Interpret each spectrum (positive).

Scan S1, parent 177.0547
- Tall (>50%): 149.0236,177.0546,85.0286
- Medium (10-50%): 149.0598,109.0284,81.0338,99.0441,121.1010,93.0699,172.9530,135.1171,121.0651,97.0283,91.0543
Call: The ion is C10H9O3+. Estimated probability 0.98. It comes off at 5.0 min.
Annotated peaks: 177.0546 = C10H9O3+ precursor; 149.0598 = C9H9O2+ (CO lost); 149.0236 = C8H5O3+ (C2H4 lost); 121.0651 = C8H9O+ (C2O2 lost); 109.0284 = C6H5O2+ (C4H4O lost); 97.0283 = C5H5O2+ (C5H4O lost); 93.0699 = C7H9+ (C3O3 lost); 91.0543 = C7H7+ (C3H2O3 lost); 85.0286 = C4H5O2+ (C6H4O lost); 81.0338 = C5H5O+ (C5H4O2 lost)

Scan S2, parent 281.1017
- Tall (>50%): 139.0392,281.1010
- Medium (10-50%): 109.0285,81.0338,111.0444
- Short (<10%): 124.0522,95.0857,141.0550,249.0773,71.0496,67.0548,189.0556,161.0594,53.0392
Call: Level 4: C14H16O6 | [M+H]+. It comes off at 5.1 min.
Annotated peaks: 281.1010 = C14H17O6+ precursor; 189.0556 = C11H9O3+ (C3H8O3 lost); 161.0594 = C10H9O2+; 141.0550 = C7H9O3+; 139.0392 = C7H7O3+; 111.0444 = C6H7O2+; 109.0285 = C6H5O2+; 95.0857 = C7H11+; 81.0338 = C5H5O+; 71.0496 = C4H7O+; 67.0548 = C5H7+; 53.0392 = C4H5+

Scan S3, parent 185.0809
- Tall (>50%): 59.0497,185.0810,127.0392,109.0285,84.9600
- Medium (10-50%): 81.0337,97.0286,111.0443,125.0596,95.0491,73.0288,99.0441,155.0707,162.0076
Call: The ion is C9H13O4+. Estimated probability 0.99. It comes off at 5.1 min.
Annotated peaks: 185.0810 = C9H13O4+ precursor; 155.0707 = C8H11O3+ (CH2O lost); 127.0392 = C6H7O3+ (C3H6O lost); 125.0596 = C7H9O2+ (C2H4O2 lost); 111.0443 = C6H7O2+ (C3H6O2 lost); 109.0285 = C6H5O2+ (C3H8O2 lost); 99.0441 = C5H7O2+ (C4H6O2 lost); 97.0286 = C5H5O2+ (C4H8O2 lost); 95.0491 = C6H7O+ (C3H6O3 lost); 81.0337 = C5H5O+; 73.0288 = C3H5O2+; 59.0497 = C3H7O+

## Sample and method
Organism or sample type: Homo sapiens
Mass spectrometer: Q Exactive
Preparation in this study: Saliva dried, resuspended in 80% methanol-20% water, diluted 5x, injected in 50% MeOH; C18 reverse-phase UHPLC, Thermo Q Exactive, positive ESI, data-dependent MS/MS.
This injection: extract: 80% methanol; time: 16:00 h; material: saliva
Project: SEED - Saliva Dataset
Keywords: saliva, human, SEED
